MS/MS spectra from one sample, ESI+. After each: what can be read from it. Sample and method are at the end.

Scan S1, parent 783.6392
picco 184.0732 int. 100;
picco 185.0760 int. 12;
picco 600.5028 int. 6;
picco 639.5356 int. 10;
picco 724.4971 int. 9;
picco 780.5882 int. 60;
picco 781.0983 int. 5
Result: Lipid: SM 40:3;O2 (C45H87N2O6P, [M+H]+). Observed at 6.8 min.
Peaks: 184.0732 = C5H15NO4P+

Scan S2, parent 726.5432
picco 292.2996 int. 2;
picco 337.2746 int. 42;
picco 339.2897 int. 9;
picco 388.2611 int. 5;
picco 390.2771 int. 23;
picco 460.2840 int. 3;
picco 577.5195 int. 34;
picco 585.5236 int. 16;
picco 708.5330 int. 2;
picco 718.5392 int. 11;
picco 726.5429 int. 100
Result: C41H77NO7P+; most likely C41H76NO7P as [M+H]+. No structure assigned. Class: Glycerophospholipids. (p = 0.96). Observed at 6.8 min.
Peaks: 337.2746 = C21H37O3+; 339.2897 = C21H39O3+; 388.2611 = C20H39NO4P+; 390.2771 = C20H41NO4P+; 460.2840 = C23H43NO6P+; 577.5195 = C37H69O4+ (loss of C4H8NO3P); 585.5236 = C39H69O3+ (loss of C2H8NO4P); 726.5429 = C41H77NO7P+ precursor

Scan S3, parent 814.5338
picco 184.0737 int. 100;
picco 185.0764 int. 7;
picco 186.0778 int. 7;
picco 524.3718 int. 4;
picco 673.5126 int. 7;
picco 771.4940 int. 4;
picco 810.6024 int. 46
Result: Ion formula C45H78NNaO8P+; adduct and structure open. Class: Glycerophospholipids. Another ion of the same compound would help confirm this. (p = 0.92). Observed at 6.9 min.

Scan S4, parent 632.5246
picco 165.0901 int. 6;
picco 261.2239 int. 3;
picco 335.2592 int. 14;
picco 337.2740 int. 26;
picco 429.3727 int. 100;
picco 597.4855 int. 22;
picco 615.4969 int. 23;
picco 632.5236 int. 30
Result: [M+NH4]+ of DG 18:2_18:3, C39H66O5 (rule-based lipid annotation). Observed at 6.9 min.
Peaks: 165.0901 = C10H13O2+; 335.2592 = C21H35O3+; 337.2740 = C21H37O3+; 429.3727 = C29H49O2+; 597.4855 = C39H65O4+ (loss of H2O + NH3); 615.4969 = C39H67O5+ (loss of NH3); 632.5236 = C39H70NO5+ precursor

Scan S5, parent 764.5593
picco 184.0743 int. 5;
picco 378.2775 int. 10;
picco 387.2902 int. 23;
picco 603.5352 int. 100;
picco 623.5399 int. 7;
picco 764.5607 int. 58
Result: Ion formula C44H79NO7P+; adduct and structure open. Class: Glycerophospholipids. (p = 0.93). Observed at 7.0 min.
Peaks: 184.0743 = C5H15NO4P+; 387.2902 = C25H39O3+; 603.5352 = C39H71O4+ (loss of C5H8NO3P); 623.5399 = C42H71O3+ (loss of C2H8NO4P); 764.5607 = C44H79NO7P+ precursor

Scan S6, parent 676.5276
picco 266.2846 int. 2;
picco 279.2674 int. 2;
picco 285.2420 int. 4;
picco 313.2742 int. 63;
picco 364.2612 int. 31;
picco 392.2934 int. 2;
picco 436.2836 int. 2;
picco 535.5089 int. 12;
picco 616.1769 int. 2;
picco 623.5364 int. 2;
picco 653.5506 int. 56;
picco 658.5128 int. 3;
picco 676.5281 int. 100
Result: C37H75NO7P+; most likely C37H74NO7P as [M+H]+. No structure assigned. Class: Glycerophospholipids. (p = 0.99). Observed at 7.1 min.
Peaks: 285.2420 = C17H33O3+; 313.2742 = C19H37O3+; 364.2612 = C18H39NO4P+; 535.5089 = C35H67O3+ (loss of C2H8NO4P); 676.5281 = C37H75NO7P+ precursor

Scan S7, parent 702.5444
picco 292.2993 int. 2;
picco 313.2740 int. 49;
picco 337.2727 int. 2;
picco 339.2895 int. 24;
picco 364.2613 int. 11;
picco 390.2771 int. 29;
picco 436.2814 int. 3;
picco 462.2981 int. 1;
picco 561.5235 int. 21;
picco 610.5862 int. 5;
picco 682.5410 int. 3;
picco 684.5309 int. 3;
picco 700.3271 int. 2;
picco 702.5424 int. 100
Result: Ion formula C39H77NO7P+; adduct and structure open. (p = 1.00). Observed at 7.1 min.
Peaks: 313.2740 = C19H37O3+; 337.2727 = C21H37O3+; 339.2895 = C21H39O3+; 364.2613 = C18H39NO4P+; 390.2771 = C20H41NO4P+; 436.2814 = C21H43NO6P+; 561.5235 = C37H69O3+ (loss of C2H8NO4P); 684.5309 = C39H75NO6P+ (loss of H2O); 702.5424 = C39H77NO7P+ precursor

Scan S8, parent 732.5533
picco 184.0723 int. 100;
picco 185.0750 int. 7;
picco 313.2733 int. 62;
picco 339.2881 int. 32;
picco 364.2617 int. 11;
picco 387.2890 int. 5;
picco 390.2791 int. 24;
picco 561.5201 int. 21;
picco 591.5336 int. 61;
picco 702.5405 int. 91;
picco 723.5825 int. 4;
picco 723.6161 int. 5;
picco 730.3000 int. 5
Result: Ion formula C40H79NO8P+; adduct and structure open. Class: Glycerophospholipids. (p = 0.97). Observed at 7.1 min.
Peaks: 184.0723 = C9H12O4+•; 313.2733 = C19H37O3+; 339.2881 = C21H39O3+; 387.2890 = C25H39O3+; 390.2791 = C27H36NO+; 591.5336 = C38H71O4+ (loss of C2H8NO4P); 702.5405 = C39H77NO7P+ (loss of CH2O)

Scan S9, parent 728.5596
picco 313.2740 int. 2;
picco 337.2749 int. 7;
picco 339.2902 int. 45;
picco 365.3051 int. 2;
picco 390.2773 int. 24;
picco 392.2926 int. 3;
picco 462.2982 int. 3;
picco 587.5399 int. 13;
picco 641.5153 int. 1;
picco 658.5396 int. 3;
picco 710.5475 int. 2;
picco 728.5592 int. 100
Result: Ion formula C41H79NO7P+; adduct and structure open. Class: Glycerophospholipids. (p = 0.99). Observed at 7.2 min.
Peaks: 337.2749 = C21H37O3+; 339.2902 = C21H39O3+; 365.3051 = C23H41O3+; 392.2926 = C20H43NO4P+; 462.2982 = C23H45NO6P+; 587.5399 = C39H71O3+ (loss of C2H8NO4P); 710.5475 = C41H77NO6P+ (loss of H2O); 728.5592 = C41H79NO7P+ precursor

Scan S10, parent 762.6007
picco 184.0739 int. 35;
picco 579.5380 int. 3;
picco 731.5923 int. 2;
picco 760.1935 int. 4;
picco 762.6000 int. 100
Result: phosphatidylcholine; PC 34:0; C42H84NO8P; [M+H]+. Only the total of carbons and double bonds is known. Observed at 7.3 min.
Peaks: 184.0739 = C5H15NO4P+; 762.6000 = C42H85NO8P+ precursor

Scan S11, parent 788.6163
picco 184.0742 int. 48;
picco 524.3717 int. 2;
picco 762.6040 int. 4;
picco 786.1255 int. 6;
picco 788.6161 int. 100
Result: Fragments are those of a phosphatidylcholine. Mass fits PC 36:1, C44H86NO8P, as [M+H]+. Observed at 7.3 min.
Peaks: 184.0742 = C5H15NO4P+; 762.6040 = C42H85NO8P+ (loss of C2H2); 788.6161 = C44H87NO8P+ precursor

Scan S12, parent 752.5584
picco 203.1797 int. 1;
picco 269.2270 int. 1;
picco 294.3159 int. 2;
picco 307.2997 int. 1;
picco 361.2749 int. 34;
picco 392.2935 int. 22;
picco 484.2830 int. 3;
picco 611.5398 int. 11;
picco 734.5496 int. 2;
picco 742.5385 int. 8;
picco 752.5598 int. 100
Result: Ion formula C43H79NO7P+; adduct and structure open. Class: Glycerophospholipids. (p = 0.99). Observed at 7.3 min.
Peaks: 203.1797 = C15H23+; 294.3159 = C20H40N+; 307.2997 = C21H39O+; 361.2749 = C23H37O3+; 484.2830 = C25H43NO6P+; 611.5398 = C41H71O3+ (loss of C2H8NO4P); 734.5496 = C43H77NO6P+ (loss of H2O); 752.5598 = C43H79NO7P+ precursor

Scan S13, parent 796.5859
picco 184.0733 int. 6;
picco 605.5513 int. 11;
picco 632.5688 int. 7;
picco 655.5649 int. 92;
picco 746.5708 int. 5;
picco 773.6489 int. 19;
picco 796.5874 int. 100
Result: Ion formula C45H83NO8P+; adduct and structure open. Class: Glycerophospholipids. (p = 0.99). Observed at 7.4 min.
Peaks: 184.0733 = C5H15NO4P+; 605.5513 = C39H73O4+ (loss of C6H10NO4P); 655.5649 = C43H75O4+ (loss of C2H8NO4P); 746.5708 = C41H81NO8P+ (loss of C4H2); 796.5874 = C45H83NO8P+ precursor

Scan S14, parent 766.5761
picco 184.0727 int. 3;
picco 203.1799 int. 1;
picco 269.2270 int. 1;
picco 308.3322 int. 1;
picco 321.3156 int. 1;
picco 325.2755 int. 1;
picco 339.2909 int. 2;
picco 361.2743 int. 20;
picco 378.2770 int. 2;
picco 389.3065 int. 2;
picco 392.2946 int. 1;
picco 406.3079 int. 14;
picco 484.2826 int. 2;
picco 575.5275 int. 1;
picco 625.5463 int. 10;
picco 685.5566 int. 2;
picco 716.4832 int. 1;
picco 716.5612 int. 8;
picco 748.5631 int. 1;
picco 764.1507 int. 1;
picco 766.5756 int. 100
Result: Ion formula C44H81NO7P+; adduct and structure open. Class: Glycerophospholipids. (p = 0.98). Observed at 7.5 min.
Peaks: 184.0727 = C5H15NO4P+; 203.1799 = C15H23+; 321.3156 = C22H41O+; 325.2755 = C20H37O3+; 339.2909 = C21H39O3+; 361.2743 = C23H37O3+; 378.2770 = C19H41NO4P+; 389.3065 = C25H41O3+; 406.3079 = C21H45NO4P+; 484.2826 = C25H43NO6P+; 716.5612 = C40H79NO7P+ (loss of C4H2); 748.5631 = C44H79NO6P+ (loss of H2O); 766.5756 = C44H81NO7P+ precursor

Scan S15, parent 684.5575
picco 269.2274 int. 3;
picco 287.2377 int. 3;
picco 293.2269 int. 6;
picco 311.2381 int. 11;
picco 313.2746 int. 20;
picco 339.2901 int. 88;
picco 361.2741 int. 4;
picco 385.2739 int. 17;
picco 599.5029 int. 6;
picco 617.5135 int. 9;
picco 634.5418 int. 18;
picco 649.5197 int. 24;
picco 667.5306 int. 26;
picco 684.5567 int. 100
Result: Ion formula C43H74NO5+; adduct and structure open. Class: Glycerolipids. (p = 1.00). Observed at 7.5 min.
Peaks: 293.2269 = C22H29+; 311.2381 = C22H31O+; 313.2746 = C19H37O3+; 339.2901 = C21H39O3+; 361.2741 = C23H37O3+; 385.2739 = C25H37O3+; 599.5029 = C39H67O4+ (loss of C4H7NO); 617.5135 = C39H69O5+ (loss of C4H5N); 634.5418 = C39H72NO5+ (loss of C4H2); 649.5197 = C43H69O4+ (loss of H2O + NH3); 667.5306 = C43H71O5+ (loss of NH3); 684.5567 = C43H74NO5+ precursor

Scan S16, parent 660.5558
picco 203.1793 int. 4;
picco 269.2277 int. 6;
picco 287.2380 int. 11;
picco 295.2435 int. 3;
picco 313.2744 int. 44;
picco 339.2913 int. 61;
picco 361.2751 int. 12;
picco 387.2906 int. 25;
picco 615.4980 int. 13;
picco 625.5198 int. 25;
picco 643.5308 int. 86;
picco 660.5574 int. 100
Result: Ion formula C41H74NO5+; adduct and structure open. Class: Glycerolipids. (p = 1.00). Observed at 7.6 min.
Peaks: 203.1793 = C15H23+; 269.2277 = C20H29+; 287.2380 = C20H31O+; 313.2744 = C19H37O3+; 361.2751 = C23H37O3+; 387.2906 = C25H39O3+; 615.4980 = C39H67O5+ (loss of C2H7N); 625.5198 = C41H69O4+ (loss of H2O + NH3); 643.5308 = C41H71O5+ (loss of NH3); 660.5574 = C41H74NO5+ precursor

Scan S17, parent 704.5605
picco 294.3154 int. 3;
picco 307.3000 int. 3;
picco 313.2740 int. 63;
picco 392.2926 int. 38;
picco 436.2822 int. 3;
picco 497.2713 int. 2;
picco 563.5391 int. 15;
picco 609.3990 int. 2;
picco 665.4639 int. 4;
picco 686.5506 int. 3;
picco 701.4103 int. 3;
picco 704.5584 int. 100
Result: Ion formula C39H79NO7P+; adduct and structure open. Class: Glycerophospholipids. (p = 1.00). Observed at 7.6 min.
Peaks: 294.3154 = C20H40N+; 307.3000 = C21H39O+; 313.2740 = C19H37O3+; 392.2926 = C20H43NO4P+; 436.2822 = C21H43NO6P+; 563.5391 = C37H71O3+ (loss of C2H8NO4P); 686.5506 = C39H77NO6P+ (loss of H2O); 704.5584 = C39H79NO7P+ precursor

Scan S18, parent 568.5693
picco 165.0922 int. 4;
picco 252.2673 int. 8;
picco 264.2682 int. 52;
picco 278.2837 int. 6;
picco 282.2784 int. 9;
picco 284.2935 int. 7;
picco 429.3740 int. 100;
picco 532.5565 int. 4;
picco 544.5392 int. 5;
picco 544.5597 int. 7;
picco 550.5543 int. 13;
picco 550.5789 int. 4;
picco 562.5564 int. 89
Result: Unassigned. Observed at 7.6 min.

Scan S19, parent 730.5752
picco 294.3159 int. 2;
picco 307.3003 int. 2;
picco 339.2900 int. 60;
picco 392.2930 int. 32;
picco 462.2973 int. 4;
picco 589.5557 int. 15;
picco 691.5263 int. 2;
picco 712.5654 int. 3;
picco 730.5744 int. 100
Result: Ion formula C41H81NO7P+; adduct and structure open. (p = 1.00). Observed at 7.7 min.
Peaks: 307.3003 = C21H39O+; 339.2900 = C21H39O3+; 462.2973 = C23H45NO6P+; 589.5557 = C39H73O3+ (loss of C2H8NO4P); 712.5654 = C41H79NO6P+ (loss of H2O); 730.5744 = C41H81NO7P+ precursor

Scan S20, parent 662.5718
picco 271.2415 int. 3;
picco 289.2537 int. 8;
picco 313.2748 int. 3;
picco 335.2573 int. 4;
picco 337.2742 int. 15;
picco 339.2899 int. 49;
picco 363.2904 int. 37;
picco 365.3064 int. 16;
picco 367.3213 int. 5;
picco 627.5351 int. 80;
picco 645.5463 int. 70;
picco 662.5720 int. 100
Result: diacylglycerol; DG 38:4; C41H72O5; [M+NH4]+. Only the total of carbons and double bonds is known. Observed at 7.8 min.
Peaks: 271.2415 = C20H31+; 289.2537 = C20H33O+; 313.2748 = C19H37O3+; 335.2573 = C21H35O3+; 337.2742 = C21H37O3+; 339.2899 = C21H39O3+; 363.2904 = C23H39O3+; 365.3064 = C23H41O3+; 367.3213 = C23H43O3+; 627.5351 = C41H71O4+ (loss of H2O + NH3); 645.5463 = C41H73O5+ (loss of NH3); 662.5720 = C41H76NO5+ precursor

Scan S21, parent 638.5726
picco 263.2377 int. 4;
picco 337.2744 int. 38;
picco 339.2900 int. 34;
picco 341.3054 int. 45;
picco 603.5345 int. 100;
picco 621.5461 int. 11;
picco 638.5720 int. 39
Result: Lipid: DG 36:2 (C39H72O5, [M+NH4]+). Sum composition; the individual chains are not resolved. Observed at 8.1 min.
Peaks: 337.2744 = C21H37O3+; 339.2900 = C21H39O3+; 341.3054 = C21H41O3+; 603.5345 = C39H71O4+ (loss of H2O + NH3); 621.5461 = C39H73O5+ (loss of NH3); 638.5720 = C39H76NO5+ precursor

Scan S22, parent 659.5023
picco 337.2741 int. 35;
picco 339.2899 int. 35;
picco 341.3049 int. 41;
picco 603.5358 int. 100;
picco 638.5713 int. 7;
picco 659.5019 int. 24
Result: Best ion formula, uncertain: C39H72KO5+. Observed at 8.1 min.
Peaks: 337.2741 = C21H37O3+; 339.2899 = C21H39O3+; 341.3049 = C21H41O3+; 603.5358 = C39H71O4+ (loss of HKO); 659.5019 = C39H72KO5+ precursor

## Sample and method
Organism or sample type: Rattus norvegicus
Preparation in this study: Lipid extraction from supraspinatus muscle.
Study design: Rats received bilateral rotator cuff tears of the supraspinatus muscle. Muscle lipidomes were profiled at 0, 10, 30 and 60 days after surgery to follow changes over time.
Setting: right shoulder
Health: rotator cuff tear
Time: 0 days after surgery
Material: supraspinatus muscle
Project: Metabolomics Workbench ST000666 - GNPS - Rat Rotator Cuff Lipidomics
